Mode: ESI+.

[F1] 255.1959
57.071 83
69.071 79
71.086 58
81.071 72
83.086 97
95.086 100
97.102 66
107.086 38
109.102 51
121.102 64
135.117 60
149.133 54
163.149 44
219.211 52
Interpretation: Composition C15H27O3+; not identified further. (p = 1.00). Elutes at 1023 s.
Peak formulas, by exact mass: 57.071 C4H9+; 69.071 C5H9+; 71.086 C5H11+; 81.071 C6H9+; 83.086 C6H11+; 95.086 C7H11+; 97.102 C7H13+; 107.086 C8H11+; 109.102 C8H13+; 121.102 C9H13+; 135.117 C10H15+; 149.133 C11H17+; 163.149 C12H19+ (loss of C3H8O3)

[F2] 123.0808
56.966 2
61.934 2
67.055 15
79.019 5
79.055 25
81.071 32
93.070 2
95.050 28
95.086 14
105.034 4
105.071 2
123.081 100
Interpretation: Composition C8H11O+; not identified further. (p = 1.00). Elutes at 1029 s.
Peak formulas, by exact mass: 67.055 C5H7+ (loss of C3H4O); 79.019 C5H3O+ (loss of C3H8); 79.055 C6H7+ (loss of C2H4O); 81.071 C6H9+ (loss of C2H2O); 93.070 C7H9+ (loss of CH2O); 95.050 C6H7O+ (loss of C2H4); 95.086 C7H11+ (loss of CO); 105.071 C8H9+ (loss of H2O); 123.081 C8H11O+ (precursor)

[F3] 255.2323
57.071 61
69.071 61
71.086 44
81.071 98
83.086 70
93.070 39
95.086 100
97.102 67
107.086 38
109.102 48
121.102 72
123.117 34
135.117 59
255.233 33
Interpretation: Composition C16H31O2+; not identified further. (p = 1.00). Elutes at 1035 s.
Peak formulas, by exact mass: 57.071 C4H9+; 69.071 C5H9+; 71.086 C5H11+; 81.071 C6H9+; 83.086 C6H11+; 93.070 C7H9+; 95.086 C7H11+; 97.102 C7H13+; 107.086 C8H11+; 109.102 C8H13+; 121.102 C9H13+; 123.117 C9H15+; 135.117 C10H15+; 255.233 C16H31O2+ (precursor)

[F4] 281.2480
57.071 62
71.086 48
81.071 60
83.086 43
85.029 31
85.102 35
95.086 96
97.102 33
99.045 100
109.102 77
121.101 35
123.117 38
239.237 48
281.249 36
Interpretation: Composition C18H33O2+; not identified further. (p = 1.00). Elutes at 1036 s.
Peak formulas, by exact mass: 57.071 C4H9+; 71.086 C5H11+; 81.071 C6H9+; 83.086 C6H11+; 85.029 C4H5O2+; 85.102 C6H13+; 95.086 C7H11+; 97.102 C7H13+; 99.045 C5H7O2+; 109.102 C8H13+; 121.101 C9H13+; 123.117 C9H15+; 239.237 C16H31O+ (loss of C2H2O); 281.249 C18H33O2+ (precursor)

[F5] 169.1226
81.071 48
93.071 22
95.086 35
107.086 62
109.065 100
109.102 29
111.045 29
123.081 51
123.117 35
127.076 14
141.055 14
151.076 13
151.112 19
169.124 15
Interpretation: Composition C10H17O2+; not identified further. (p = 1.00). Elutes at 1028 s.
Peak formulas, by exact mass: 81.071 C6H9+ (loss of C4H8O2); 93.071 C7H9+ (loss of C3H8O2); 95.086 C7H11+ (loss of C3H6O2); 107.086 C8H11+ (loss of C2H6O2); 109.065 C7H9O+ (loss of C3H8O); 109.102 C8H13+ (loss of C2H4O2); 111.045 C6H7O2+ (loss of C4H10); 123.081 C8H11O+ (loss of C2H6O); 123.117 C9H15+ (loss of CH2O2); 127.076 C7H11O2+ (loss of C3H6); 151.112 C10H15O+ (loss of H2O); 169.124 C10H17O2+ (precursor)

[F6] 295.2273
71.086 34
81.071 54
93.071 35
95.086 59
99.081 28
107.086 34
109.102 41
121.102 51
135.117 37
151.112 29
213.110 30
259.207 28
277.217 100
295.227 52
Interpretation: Composition C18H31O3+; not identified further. (p = 1.00). Elutes at 1026 s.
Peak formulas, by exact mass: 71.086 C5H11+; 81.071 C6H9+; 93.071 C7H9+; 95.086 C7H11+; 99.081 C6H11O+; 107.086 C8H11+; 109.102 C8H13+; 121.102 C9H13+; 135.117 C10H15+; 151.112 C10H15O+; 259.207 C18H27O+ (loss of 2 H2O); 277.217 C18H29O2+ (loss of H2O); 295.227 C18H31O3+ (precursor)

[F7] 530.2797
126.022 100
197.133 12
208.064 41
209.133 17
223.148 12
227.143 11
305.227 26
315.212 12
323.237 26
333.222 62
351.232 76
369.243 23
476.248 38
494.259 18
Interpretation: C26H44NO8S+; most likely C26H43NO8S as [M+H]+. No structure assigned. Likely class: Steroids and steroid derivatives. (p = 0.97). Elutes at 1034 s.
Peak formulas, by exact mass: 126.022 C2H8NO3S+; 197.133 C15H17+; 208.064 C7H14NO4S+; 209.133 C16H17+; 223.148 C17H19+; 227.143 C16H19O+; 305.227 C23H29+; 315.212 C24H27+; 323.237 C23H31O+; 333.222 C24H29O+; 351.232 C24H31O2+; 369.243 C24H33O3+; 476.248 C26H38NO5S+ (loss of 3 H2O); 494.259 C26H40NO6S+ (loss of 2 H2O)
Ranked candidates for C26H43NO8S [M+H]+: CC(C=CC(=O)NCCS(=O)(=O)O)C1CCC2C3C(O)C(O)C4CC(O)CCC4(C)C3CC(O)C12C: 27%; CC(C=CC(=O)NCCS(=O)(=O)O)C1CCC2C3C(O)C(O)C4CC(O)C(O)CC4(C)C3CCC12C (in silico): 3%; something else: 70%

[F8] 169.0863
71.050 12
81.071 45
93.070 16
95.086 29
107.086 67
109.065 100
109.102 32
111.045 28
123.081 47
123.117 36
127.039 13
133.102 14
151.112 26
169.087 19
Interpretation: C9H13O3+; most likely C9H12O3 as [M+H]+. No structure assigned. (p = 0.78). Elutes at 1019 s.
Peak formulas, by exact mass: 71.050 C4H7O+ (loss of C5H6O2); 81.071 C6H9+ (loss of C3H4O3); 93.070 C7H9+ (loss of C2H4O3); 95.086 C7H11+ (loss of C2H2O3); 107.086 C8H11+ (loss of CH2O3); 109.065 C7H9O+ (loss of C2H4O2); 111.045 C6H7O2+ (loss of C3H6O); 123.081 C8H11O+ (loss of CH2O2); 127.039 C6H7O3+ (loss of C3H6); 169.087 C9H13O3+ (precursor)

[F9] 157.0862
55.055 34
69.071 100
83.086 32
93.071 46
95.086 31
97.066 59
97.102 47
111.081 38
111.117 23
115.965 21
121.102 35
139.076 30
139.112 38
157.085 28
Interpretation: Composition C8H13O3+; not identified further. (p = 0.99). Elutes at 1033 s.
Peak formulas, by exact mass: 55.055 C4H7+; 69.071 C5H9+ (loss of C3H4O3); 83.086 C6H11+ (loss of C2H2O3); 93.071 C7H9+ (loss of CH2O2 + H2O); 95.086 C7H11+ (loss of CH2O3); 97.066 C6H9O+ (loss of C2H4O2); 111.081 C7H11O+ (loss of CH2O2); 139.076 C8H11O2+ (loss of H2O)

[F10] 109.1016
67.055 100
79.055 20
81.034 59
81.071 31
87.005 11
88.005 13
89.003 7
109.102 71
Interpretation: Composition C8H13+; not identified further. (p = 0.97). Elutes at 1030 s.
Peak formulas, by exact mass: 67.055 C5H7+ (loss of C3H6); 79.055 C6H7+ (loss of C2H6); 81.071 C6H9+ (loss of C2H4); 109.102 C8H13+ (precursor)

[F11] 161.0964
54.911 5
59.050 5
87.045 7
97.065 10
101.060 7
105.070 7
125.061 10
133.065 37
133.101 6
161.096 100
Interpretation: Composition C11H13O+; not identified further. (p = 1.00). Elutes at 1034 s.
Peak formulas, by exact mass: 59.050 C3H7O+; 97.065 C6H9O+ (loss of C5H4); 105.070 C8H9+ (loss of C3H4O); 133.065 C9H9O+ (loss of C2H4); 133.101 C10H13+ (loss of CO); 161.096 C11H13O+ (precursor)
Ranked candidates for C11H14O2 [M+H-H2O]+: Ethyl 3-phenylpropionate, CCOC(=O)CCc1ccccc1: 35%; something else: 65%

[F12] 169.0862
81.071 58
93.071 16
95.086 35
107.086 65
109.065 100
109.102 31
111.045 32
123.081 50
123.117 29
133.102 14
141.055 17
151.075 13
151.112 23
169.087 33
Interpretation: C9H13O3+; most likely C9H12O3 as [M+H]+. No structure assigned. (p = 0.77). Elutes at 1035 s.
Peak formulas, by exact mass: 81.071 C6H9+ (loss of C3H4O3); 93.071 C7H9+ (loss of C2H4O3); 95.086 C7H11+ (loss of C2H2O3); 107.086 C8H11+ (loss of CH2O3); 109.065 C7H9O+ (loss of C2H4O2); 111.045 C6H7O2+ (loss of C3H6O); 123.081 C8H11O+ (loss of CH2O2); 141.055 C7H9O3+ (loss of C2H4); 151.075 C9H11O2+ (loss of H2O); 169.087 C9H13O3+ (precursor)

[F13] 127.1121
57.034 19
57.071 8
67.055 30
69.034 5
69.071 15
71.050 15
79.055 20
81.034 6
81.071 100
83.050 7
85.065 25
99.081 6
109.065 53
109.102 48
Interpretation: C8H15O+; most likely C8H14O as [M+H]+. No structure assigned. (p = 0.96). Elutes at 1020 s.
Peak formulas, by exact mass: 57.034 C3H5O+ (loss of C5H10); 57.071 C4H9+ (loss of C4H6O); 67.055 C5H7+ (loss of C3H8O); 69.034 C4H5O+ (loss of C4H10); 69.071 C5H9+ (loss of C3H6O); 71.050 C4H7O+ (loss of C4H8); 79.055 C6H7+ (loss of C2H8O); 81.071 C6H9+ (loss of C2H6O); 83.050 C5H7O+ (loss of C3H8); 85.065 C5H9O+ (loss of C3H6); 99.081 C6H11O+ (loss of C2H4); 109.102 C8H13+ (loss of H2O)

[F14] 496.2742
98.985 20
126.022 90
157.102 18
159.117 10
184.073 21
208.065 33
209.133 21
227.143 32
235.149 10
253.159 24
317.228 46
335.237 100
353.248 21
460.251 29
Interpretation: Composition C26H42NO6S+; not identified further. Likely class: Steroids and steroid derivatives. (p = 1.00). Elutes at 1029 s.
Peak formulas, by exact mass: 126.022 C2H8NO3S+; 157.102 C12H13+; 159.117 C12H15+; 184.073 C9H12O4+•; 208.065 C7H14NO4S+; 209.133 C16H17+; 227.143 C16H19O+; 235.149 C18H19+; 253.159 C18H21O+; 317.228 C24H29+; 335.237 C24H31O+; 353.248 C24H33O2+; 460.251 C26H38NO4S+ (loss of 2 H2O)

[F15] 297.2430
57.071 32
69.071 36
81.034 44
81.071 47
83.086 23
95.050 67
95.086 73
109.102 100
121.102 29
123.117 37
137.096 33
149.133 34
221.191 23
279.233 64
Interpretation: Composition C18H33O3+; not identified further. (p = 1.00). Elutes at 1026 s.
Peak formulas, by exact mass: 57.071 C4H9+; 69.071 C5H9+; 81.034 C5H5O+; 81.071 C6H9+; 83.086 C6H11+; 95.050 C6H7O+; 95.086 C7H11+; 109.102 C8H13+; 121.102 C9H13+; 123.117 C9H15+; 137.096 C9H13O+; 149.133 C11H17+; 221.191 C15H25O+ (loss of C3H8O2); 279.233 C18H31O2+ (loss of H2O)

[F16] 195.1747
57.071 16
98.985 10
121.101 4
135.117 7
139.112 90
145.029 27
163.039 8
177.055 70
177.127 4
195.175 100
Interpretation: Composition C13H23O+; not identified further. (p = 0.99). Elutes at 1031 s.
Peak formulas, by exact mass: 57.071 C4H9+; 121.101 C9H13+ (loss of C4H10O); 135.117 C10H15+ (loss of C3H8O); 139.112 C9H15O+ (loss of C4H8); 195.175 C13H23O+ (precursor)

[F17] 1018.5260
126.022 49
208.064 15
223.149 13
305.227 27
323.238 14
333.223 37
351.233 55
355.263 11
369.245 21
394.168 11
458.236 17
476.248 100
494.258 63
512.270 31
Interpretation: Unassigned. Elutes at 1041 s.

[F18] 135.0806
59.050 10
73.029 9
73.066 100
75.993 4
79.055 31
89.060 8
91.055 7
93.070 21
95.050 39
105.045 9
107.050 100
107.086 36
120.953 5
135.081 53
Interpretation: Composition C9H11O+; not identified further. (p = 1.00). Elutes at 1039 s.
Peak formulas, by exact mass: 59.050 C3H7O+ (loss of C6H4); 79.055 C6H7+ (loss of C3H4O); 91.055 C7H7+ (loss of C2H4O); 93.070 C7H9+ (loss of C2H2O); 95.050 C6H7O+ (loss of C3H4); 107.050 C7H7O+ (loss of C2H4); 107.086 C8H11+ (loss of CO); 135.081 C9H11O+ (precursor)

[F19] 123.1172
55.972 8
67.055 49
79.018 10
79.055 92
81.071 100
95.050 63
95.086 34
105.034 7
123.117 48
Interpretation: Composition C9H15+; not identified further. (p = 1.00). Elutes at 1038 s.
Peak formulas, by exact mass: 67.055 C5H7+ (loss of C4H8); 79.055 C6H7+ (loss of C3H8); 81.071 C6H9+ (loss of C3H6); 95.086 C7H11+ (loss of C2H4); 123.117 C9H15+ (precursor)

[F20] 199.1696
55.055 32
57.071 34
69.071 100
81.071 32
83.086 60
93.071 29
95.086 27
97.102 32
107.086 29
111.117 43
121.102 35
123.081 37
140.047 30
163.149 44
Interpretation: C12H23O2+; most likely C12H22O2 as [M+H]+. No structure assigned. (p = 0.94). Elutes at 1041 s.
Peak formulas, by exact mass: 55.055 C4H7+; 57.071 C4H9+; 69.071 C5H9+; 81.071 C6H9+; 83.086 C6H11+; 93.071 C7H9+; 95.086 C7H11+; 97.102 C7H13+; 107.086 C8H11+ (loss of C4H12O2); 111.117 C8H15+ (loss of C4H8O2); 121.102 C9H13+ (loss of C3H10O2); 163.149 C12H19+ (loss of 2 H2O)
Ranked candidates for C12H22O2 [M+H]+: 5-Dodecanolide, CCCCCCCC1CCCC(=O)O1: 6%; oct-7-enyl 2-methylpropanoate, C=CCCCCCCOC(=O)C(C)C: 4%; something else: 90%

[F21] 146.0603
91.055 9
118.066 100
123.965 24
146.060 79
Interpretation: Composition C9H8NO+; not identified further. (p = 1.00). Elutes at 1027 s.
Peak formulas, by exact mass: 91.055 C7H7+ (loss of C2HNO); 118.066 C8H8N+ (loss of CO); 146.060 C9H8NO+ (precursor)

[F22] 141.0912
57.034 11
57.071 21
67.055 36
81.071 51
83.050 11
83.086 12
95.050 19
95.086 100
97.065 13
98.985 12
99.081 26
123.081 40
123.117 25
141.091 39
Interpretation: C8H13O2+; most likely C8H12O2 as [M+H]+. No structure assigned. (p = 0.80). Elutes at 1020 s.
Peak formulas, by exact mass: 57.034 C3H5O+ (loss of C5H8O); 57.071 C4H9+ (loss of C4H4O2); 67.055 C5H7+ (loss of C3H6O2); 81.071 C6H9+ (loss of C2H4O2); 83.050 C5H7O+ (loss of C3H6O); 83.086 C6H11+ (loss of C2H2O2); 95.050 C6H7O+ (loss of C2H6O); 95.086 C7H11+ (loss of CH2O2); 97.065 C6H9O+ (loss of C2H4O); 99.081 C6H11O+ (loss of C2H2O); 123.081 C8H11O+ (loss of H2O); 141.091 C8H13O2+ (precursor)

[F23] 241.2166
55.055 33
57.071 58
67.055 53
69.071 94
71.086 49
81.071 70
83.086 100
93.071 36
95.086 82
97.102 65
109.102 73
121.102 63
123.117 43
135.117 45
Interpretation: Composition C15H29O2+; not identified further. (p = 1.00). Elutes at 1024 s.
Peak formulas, by exact mass: 55.055 C4H7+; 57.071 C4H9+; 67.055 C5H7+; 69.071 C5H9+; 71.086 C5H11+; 81.071 C6H9+; 83.086 C6H11+; 93.071 C7H9+; 95.086 C7H11+; 97.102 C7H13+; 109.102 C8H13+; 121.102 C9H13+; 123.117 C9H15+

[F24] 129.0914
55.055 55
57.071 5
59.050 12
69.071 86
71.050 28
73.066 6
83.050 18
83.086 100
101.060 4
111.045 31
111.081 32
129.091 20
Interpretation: C7H13O2+; most likely C7H12O2 as [M+H]+. No structure assigned. (p = 0.90). Elutes at 1028 s.
Peak formulas, by exact mass: 55.055 C4H7+ (loss of C3H6O2); 57.071 C4H9+ (loss of C3H4O2); 59.050 C3H7O+ (loss of C4H6O); 69.071 C5H9+ (loss of C2H4O2); 71.050 C4H7O+ (loss of C3H6O); 73.066 C4H9O+ (loss of C3H4O); 83.050 C5H7O+ (loss of C2H6O); 83.086 C6H11+ (loss of CH2O2); 101.060 C5H9O2+ (loss of C2H4); 111.081 C7H11O+ (loss of H2O); 129.091 C7H13O2+ (precursor)

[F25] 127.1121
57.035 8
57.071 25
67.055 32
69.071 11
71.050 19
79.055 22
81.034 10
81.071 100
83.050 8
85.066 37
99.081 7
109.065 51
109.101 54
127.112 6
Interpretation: C8H15O+; most likely C8H14O as [M+H]+. No structure assigned. (p = 0.96). Elutes at 1036 s.
Peak formulas, by exact mass: 57.035 C3H5O+ (loss of C5H10); 57.071 C4H9+ (loss of C4H6O); 67.055 C5H7+ (loss of C3H8O); 69.071 C5H9+ (loss of C3H6O); 71.050 C4H7O+ (loss of C4H8); 79.055 C6H7+ (loss of C2H8O); 81.071 C6H9+ (loss of C2H6O); 83.050 C5H7O+ (loss of C3H8); 85.066 C5H9O+ (loss of C3H6); 99.081 C6H11O+ (loss of C2H4); 109.101 C8H13+ (loss of H2O); 127.112 C8H15O+ (precursor)

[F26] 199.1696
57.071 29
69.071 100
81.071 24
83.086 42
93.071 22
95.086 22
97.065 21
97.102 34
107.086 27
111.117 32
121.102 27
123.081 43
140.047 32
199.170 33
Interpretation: C12H23O2+; most likely C12H22O2 as [M+H]+. No structure assigned. (p = 0.94). Elutes at 1025 s.
Peak formulas, by exact mass: 57.071 C4H9+; 69.071 C5H9+; 81.071 C6H9+; 83.086 C6H11+; 93.071 C7H9+; 95.086 C7H11+; 97.065 C6H9O+; 97.102 C7H13+; 107.086 C8H11+ (loss of C4H12O2); 111.117 C8H15+ (loss of C4H8O2); 121.102 C9H13+ (loss of C3H10O2); 199.170 C12H23O2+ (precursor)
Ranked candidates for C12H22O2 [M+H]+: 5-Dodecanolide, CCCCCCCC1CCCC(=O)O1: 6%; oct-7-enyl 2-methylpropanoate, C=CCCCCCCOC(=O)C(C)C: 4%; something else: 90%

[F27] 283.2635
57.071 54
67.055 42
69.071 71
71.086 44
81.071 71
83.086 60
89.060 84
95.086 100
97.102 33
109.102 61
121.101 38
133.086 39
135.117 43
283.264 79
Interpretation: C18H35O2+; most likely C18H34O2 as [M+H]+. No structure assigned. (p = 0.82). Elutes at 1032 s.
Peak formulas, by exact mass: 57.071 C4H9+; 67.055 C5H7+; 69.071 C5H9+; 71.086 C5H11+; 81.071 C6H9+; 83.086 C6H11+; 95.086 C7H11+; 97.102 C7H13+; 109.102 C8H13+; 121.101 C9H13+; 135.117 C10H15+; 283.264 C18H35O2+ (precursor)

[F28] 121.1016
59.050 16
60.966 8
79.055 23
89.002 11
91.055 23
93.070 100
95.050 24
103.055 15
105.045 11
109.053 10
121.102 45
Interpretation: Composition C9H13+; not identified further. (p = 1.00). Elutes at 1036 s.
Peak formulas, by exact mass: 79.055 C6H7+ (loss of C3H6); 91.055 C7H7+ (loss of C2H6); 93.070 C7H9+ (loss of C2H4); 121.102 C9H13+ (precursor)
Ranked candidates for C9H14O [M+H-H2O]+: 2-methylocta-3,5,7-trien-2-ol, C=CC=CC=CC(C)(C)O: 12%; nona-3,5,7-trien-2-ol, CC=CC=CC=CC(C)O: 9%; 2,6-dimethylhept-5-en-3-yn-2-ol, CC(C)=CC#CC(C)(C)O: 4%; something else: 75%

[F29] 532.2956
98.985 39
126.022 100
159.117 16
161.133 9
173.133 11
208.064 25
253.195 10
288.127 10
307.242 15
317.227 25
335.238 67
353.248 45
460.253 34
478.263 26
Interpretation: C26H46NO8S+; most likely C26H45NO8S as [M+H]+. No structure assigned. Likely class: Steroids and steroid derivatives. (p = 0.95). Elutes at 1021 s.
Peak formulas, by exact mass: 126.022 C2H8NO3S+; 159.117 C12H15+; 161.133 C12H17+; 173.133 C13H17+; 208.064 C7H14NO4S+; 253.195 C19H25+; 288.127 C13H22NO4S+; 307.242 C23H31+; 317.227 C24H29+; 335.238 C24H31O+; 353.248 C24H33O2+; 460.253 C26H38NO4S+ (loss of H8O4); 478.263 C26H40NO5S+ (loss of 3 H2O)
Ranked candidates for C26H45NO8S [M+H]+: CC(CCC(=O)NCCS(=O)(=O)O)C1CCC2(O)C3C(O)CC4CC(O)CC(O)C4(C)C3CCC12C: 4%; CC(CCC(=O)NCCS(=O)(=O)O)C1CCC2C3C(O)C(O)C4CC(O)CCC4(C)C3CC(O)C12C (in silico): 3%; CC(CCC(=O)NCCS(=O)(=O)O)C1C(O)CC2C3C(O)C(O)C4CC(O)CCC4(C)C3CCC21C (in silico): 3%; something else: 90%

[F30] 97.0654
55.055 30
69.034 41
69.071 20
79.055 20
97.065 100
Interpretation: Composition C6H9O+; not identified further. (p = 1.00). Elutes at 1020 s.
Peak formulas, by exact mass: 55.055 C4H7+ (loss of C2H2O); 69.034 C4H5O+ (loss of C2H4); 69.071 C5H9+ (loss of CO); 79.055 C6H7+ (loss of H2O); 97.065 C6H9O+ (precursor)

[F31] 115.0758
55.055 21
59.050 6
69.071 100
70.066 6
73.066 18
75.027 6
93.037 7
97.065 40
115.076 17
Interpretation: C6H11O2+; most likely C6H10O2 as [M+H]+. No structure assigned. Likely class: Lactones. (p = 0.98). Elutes at 1029 s.
Peak formulas, by exact mass: 55.055 C4H7+ (loss of C2H4O2); 59.050 C3H7O+ (loss of C3H4O); 69.071 C5H9+ (loss of CH2O2); 73.066 C4H9O+ (loss of C2H2O); 97.065 C6H9O+ (loss of H2O); 115.076 C6H11O2+ (precursor)

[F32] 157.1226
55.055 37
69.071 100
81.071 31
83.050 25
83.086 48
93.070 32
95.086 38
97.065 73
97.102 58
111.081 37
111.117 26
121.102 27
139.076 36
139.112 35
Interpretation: C9H17O2+; most likely C9H16O2 as [M+H]+. No structure assigned. Likely class: Lactones. (p = 0.95). Elutes at 1024 s.
Peak formulas, by exact mass: 55.055 C4H7+; 69.071 C5H9+ (loss of C4H8O2); 81.071 C6H9+ (loss of C3H8O2); 83.050 C5H7O+ (loss of C4H10O); 83.086 C6H11+ (loss of C3H6O2); 93.070 C7H9+ (loss of C2H8O2); 95.086 C7H11+ (loss of C2H6O2); 97.065 C6H9O+ (loss of C3H8O); 97.102 C7H13+ (loss of C2H4O2); 111.081 C7H11O+ (loss of C2H6O); 111.117 C8H15+ (loss of CH2O2); 121.102 C9H13+ (loss of 2 H2O); 139.112 C9H15O+ (loss of H2O)
Ranked candidates for C9H16O2 [M+H]+: Hept-trans-2-en-1-yl acetate, CCCCC=CCOC(C)=O: 4%; hex-2-en-1-yl propanoate, CCCC=CCOC(=O)CC: 4%; Delta-nonalactone, CCCCC1CCCC(=O)O1: 4%; Allyl hexanoate, C=CCOC(=O)CCCCC: 3%; something else: 85%

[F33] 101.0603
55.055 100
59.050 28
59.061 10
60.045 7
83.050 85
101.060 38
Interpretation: Composition C5H9O2+; not identified further. Likely class: Lactones. (p = 1.00). Elutes at 1034 s.
Peak formulas, by exact mass: 55.055 C4H7+ (loss of CH2O2); 59.050 C3H7O+ (loss of C2H2O); 83.050 C5H7O+ (loss of H2O); 101.060 C5H9O2+ (precursor)

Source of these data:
Species: Mus musculus
Mass spectrometer: Q-Exactive
Study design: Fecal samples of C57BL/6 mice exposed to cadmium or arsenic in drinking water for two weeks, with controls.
Strain: C57BL/6
Time: 2 weeks exposure
Medium: drinking water
Method: nanoLC Q-Exactive positive DDA
Material: feces
Study: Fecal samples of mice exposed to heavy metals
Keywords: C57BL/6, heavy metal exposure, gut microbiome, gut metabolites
